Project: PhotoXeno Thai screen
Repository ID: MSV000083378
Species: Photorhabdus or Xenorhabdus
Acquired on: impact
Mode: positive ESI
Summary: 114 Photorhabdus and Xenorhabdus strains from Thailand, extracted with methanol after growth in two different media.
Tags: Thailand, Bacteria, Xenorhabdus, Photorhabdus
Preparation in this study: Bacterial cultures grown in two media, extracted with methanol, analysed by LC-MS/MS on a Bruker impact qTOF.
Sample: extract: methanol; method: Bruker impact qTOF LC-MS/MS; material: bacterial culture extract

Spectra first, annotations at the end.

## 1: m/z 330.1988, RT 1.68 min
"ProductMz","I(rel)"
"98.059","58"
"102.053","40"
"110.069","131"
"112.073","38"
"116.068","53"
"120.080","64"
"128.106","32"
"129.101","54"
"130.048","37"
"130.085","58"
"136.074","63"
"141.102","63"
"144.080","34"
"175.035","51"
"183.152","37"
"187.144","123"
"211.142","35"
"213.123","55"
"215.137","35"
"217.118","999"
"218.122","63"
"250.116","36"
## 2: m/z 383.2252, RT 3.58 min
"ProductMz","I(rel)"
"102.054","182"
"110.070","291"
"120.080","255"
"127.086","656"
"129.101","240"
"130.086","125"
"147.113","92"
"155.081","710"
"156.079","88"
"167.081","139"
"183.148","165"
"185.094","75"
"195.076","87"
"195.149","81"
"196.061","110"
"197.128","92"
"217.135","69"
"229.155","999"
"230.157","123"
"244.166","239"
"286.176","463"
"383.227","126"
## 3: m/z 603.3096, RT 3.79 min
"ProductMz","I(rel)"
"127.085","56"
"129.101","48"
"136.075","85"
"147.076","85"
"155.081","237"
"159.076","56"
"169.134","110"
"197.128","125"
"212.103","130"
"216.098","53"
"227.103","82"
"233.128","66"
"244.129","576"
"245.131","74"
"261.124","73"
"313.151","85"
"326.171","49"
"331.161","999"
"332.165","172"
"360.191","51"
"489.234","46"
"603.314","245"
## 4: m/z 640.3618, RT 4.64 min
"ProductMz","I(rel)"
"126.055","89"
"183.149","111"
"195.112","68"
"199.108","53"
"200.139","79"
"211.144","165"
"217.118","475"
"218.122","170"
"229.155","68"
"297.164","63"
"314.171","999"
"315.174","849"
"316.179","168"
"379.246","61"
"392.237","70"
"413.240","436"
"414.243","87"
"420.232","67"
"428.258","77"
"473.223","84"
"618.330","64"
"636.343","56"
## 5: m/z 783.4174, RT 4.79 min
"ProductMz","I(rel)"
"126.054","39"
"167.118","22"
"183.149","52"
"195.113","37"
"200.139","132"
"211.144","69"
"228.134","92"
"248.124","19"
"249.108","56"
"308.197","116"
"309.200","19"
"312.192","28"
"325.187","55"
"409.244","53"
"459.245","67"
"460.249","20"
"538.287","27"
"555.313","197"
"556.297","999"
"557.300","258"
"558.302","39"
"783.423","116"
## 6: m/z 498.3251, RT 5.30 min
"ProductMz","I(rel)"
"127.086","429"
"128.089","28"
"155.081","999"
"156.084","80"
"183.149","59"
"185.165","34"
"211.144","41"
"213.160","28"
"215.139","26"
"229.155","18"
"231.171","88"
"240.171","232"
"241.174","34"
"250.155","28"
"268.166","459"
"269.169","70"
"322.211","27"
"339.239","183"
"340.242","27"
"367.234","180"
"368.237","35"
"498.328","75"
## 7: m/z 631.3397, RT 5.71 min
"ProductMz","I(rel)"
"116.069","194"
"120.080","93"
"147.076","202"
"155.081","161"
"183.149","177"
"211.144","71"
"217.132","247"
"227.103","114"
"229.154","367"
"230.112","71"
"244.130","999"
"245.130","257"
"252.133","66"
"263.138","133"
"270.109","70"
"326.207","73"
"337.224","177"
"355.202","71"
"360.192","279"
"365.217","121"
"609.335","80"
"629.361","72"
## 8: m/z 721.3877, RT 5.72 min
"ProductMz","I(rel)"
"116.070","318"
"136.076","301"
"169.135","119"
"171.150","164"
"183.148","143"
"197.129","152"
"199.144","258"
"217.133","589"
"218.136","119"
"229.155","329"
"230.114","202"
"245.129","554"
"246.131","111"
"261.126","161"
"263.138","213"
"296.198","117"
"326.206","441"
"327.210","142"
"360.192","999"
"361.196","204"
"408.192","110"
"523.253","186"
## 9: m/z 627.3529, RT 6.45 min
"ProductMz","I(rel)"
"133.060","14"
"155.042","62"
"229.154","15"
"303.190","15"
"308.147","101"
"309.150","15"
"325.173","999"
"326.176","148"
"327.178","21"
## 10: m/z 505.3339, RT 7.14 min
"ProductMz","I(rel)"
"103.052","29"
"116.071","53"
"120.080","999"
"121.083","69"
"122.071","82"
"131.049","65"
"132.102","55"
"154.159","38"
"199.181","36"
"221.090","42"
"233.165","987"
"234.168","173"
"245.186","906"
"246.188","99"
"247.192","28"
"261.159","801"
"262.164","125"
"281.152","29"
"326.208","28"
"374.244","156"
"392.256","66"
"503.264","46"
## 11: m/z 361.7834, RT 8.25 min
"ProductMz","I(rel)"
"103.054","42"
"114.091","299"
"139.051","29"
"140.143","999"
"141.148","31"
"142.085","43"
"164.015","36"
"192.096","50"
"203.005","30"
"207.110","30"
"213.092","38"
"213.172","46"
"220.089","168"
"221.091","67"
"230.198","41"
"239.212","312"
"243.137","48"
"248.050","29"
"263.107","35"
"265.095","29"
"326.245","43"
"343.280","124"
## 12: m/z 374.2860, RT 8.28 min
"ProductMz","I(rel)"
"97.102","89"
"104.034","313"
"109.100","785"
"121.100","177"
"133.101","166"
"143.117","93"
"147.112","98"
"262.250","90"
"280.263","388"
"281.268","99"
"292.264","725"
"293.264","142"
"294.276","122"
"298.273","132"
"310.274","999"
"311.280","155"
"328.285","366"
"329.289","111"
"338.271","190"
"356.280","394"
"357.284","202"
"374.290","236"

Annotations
1 (330.1988): C15H28N3O5+; most likely C15H27N3O5 as [M+H]+. No structure assigned.
Annotated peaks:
98.059 C5H8NO+
102.053 C4H8NO2+
110.069 C5H8N3+
116.068 C5H10NO2+
129.101 C6H13N2O+
130.085 C6H12NO2+
136.074 C8H10NO+
141.102 C7H13N2O+
175.035 C5H7N2O5+
187.144 C9H19N2O2+
213.123 C10H17N2O3+
217.118 C9H17N2O4+
2 (383.2252): C18H31N4O5+; most likely C18H30N4O5 as [M+H]+. No structure assigned. Likely class: Polypeptides.
Annotated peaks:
102.054 C4H8NO2+
110.070 C5H8N3+
127.086 C6H11N2O+
129.101 C6H13N2O+
130.086 C6H12NO2+
147.113 C6H15N2O2+
155.081 C7H11N2O2+
156.079 C11H10N+
167.081 C8H11N2O2+
183.148 C10H19N2O+
195.076 C9H11N2O3+
195.149 C11H19N2O+
196.061 C9H10NO4+
197.128 C10H17N2O2+
286.176 C13H24N3O4+ (loss of C5H7NO)
383.227 precursor
3 (603.3096): C29H43N6O8+; most likely C29H42N6O8 as [M+H]+. No structure assigned. (p = 0.90).
Annotated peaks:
127.085 C6H11N2O+
129.101 C6H13N2O+
136.075 C8H10NO+
147.076 C5H11N2O3+
155.081 C7H11N2O2+
159.076 C6H11N2O3+
169.134 C9H17N2O+
197.128 C10H17N2O2+
212.103 C9H14N3O3+
233.128 C13H17N2O2+
489.234 C24H33N4O7+
603.314 precursor
Possible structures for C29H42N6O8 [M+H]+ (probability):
CC(C)C(N)C(=O)N1CCCC1C(=O)NC(Cc1ccc(O)cc1)C(=O)N1CCCC1C(=O)NC(CCC(N)=O)C(=O)O 0.43
not listed 0.57
4 (640.3618): C29H50N7O9+; most likely C29H49N7O9 as [M+H]+. No structure assigned. Likely class: Polypeptides. (p = 0.92).
Annotated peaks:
126.055 C6H8NO2+
183.149 C10H19N2O+
195.112 C10H15N2O2+
199.108 C9H15N2O3+
200.139 C9H18N3O2+
211.144 C11H19N2O2+
473.223 C20H33N4O9+
5 (783.4174): Unassigned.
6 (498.3251): C24H44N5O6+; most likely C24H43N5O6 as [M+H]+. No structure assigned. Likely class: Polypeptides.
Annotated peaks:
127.086 C6H11N2O+
155.081 C7H11N2O2+
183.149 C10H19N2O+
211.144 C11H19N2O2+
498.328 precursor
7 (631.3397): C31H47N6O8+; most likely C31H46N6O8 as [M+H]+. No structure assigned.
Annotated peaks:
116.069 C5H10NO2+
147.076 C5H11N2O3+
155.081 C7H11N2O2+
183.149 C10H19N2O+
211.144 C11H19N2O2+
217.132 C13H17N2O+
229.154 C11H21N2O3+
230.112 C9H16N3O4+
252.133 C12H18N3O3+
263.138 C14H19N2O3+
8 (721.3877): C38H53N6O8+; most likely C38H52N6O8 as [M+H]+. No structure assigned. Likely class: Polypeptides.
Annotated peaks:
116.070 C5H10NO2+
136.076 C8H10NO+
171.150 C9H19N2O+
183.148 C10H19N2O+
197.129 C10H17N2O2+
199.144 C10H19N2O2+
217.133 C13H17N2O+
261.126 C19H17O+
263.138 C14H19N2O3+
9 (627.3529): Composition C28H52N4NaO10+; not identified further. Likely class: Carboxylic acids and derivatives.
10 (505.3339): C27H45N4O5+; most likely C27H44N4O5 as [M+H]+. No structure assigned.
Annotated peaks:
116.071 C5H10NO2+
122.071 C6H8N3+
131.049 C9H7O+
132.102 C6H14NO2+
221.090 C11H13N2O3+
233.165 C14H21N2O+
11 (361.7834): Unknown.
12 (374.2860): C20H40NO5+; most likely C20H39NO5 as [M+H]+. No structure assigned. Likely class: Fatty Acyls. (p = 0.96).
Annotated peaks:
97.102 C7H13+
104.034 C3H6NO3+
109.100 C8H13+
121.100 C9H13+
133.101 C10H13+
262.250 C18H32N+
280.263 C18H34NO+ (loss of C2H6O4)
292.264 C19H34NO+ (loss of CH6O4)
294.276 C19H36NO+ (loss of CH4O4)
298.273 C18H36NO2+ (loss of C2H4O3)
310.274 C19H36NO2+ (loss of CH2O2 + H2O)
328.285 C19H38NO3+ (loss of CH2O2)
338.271 C20H36NO3+ (loss of 2 H2O)
356.280 C20H38NO4+ (loss of H2O)
374.290 precursor
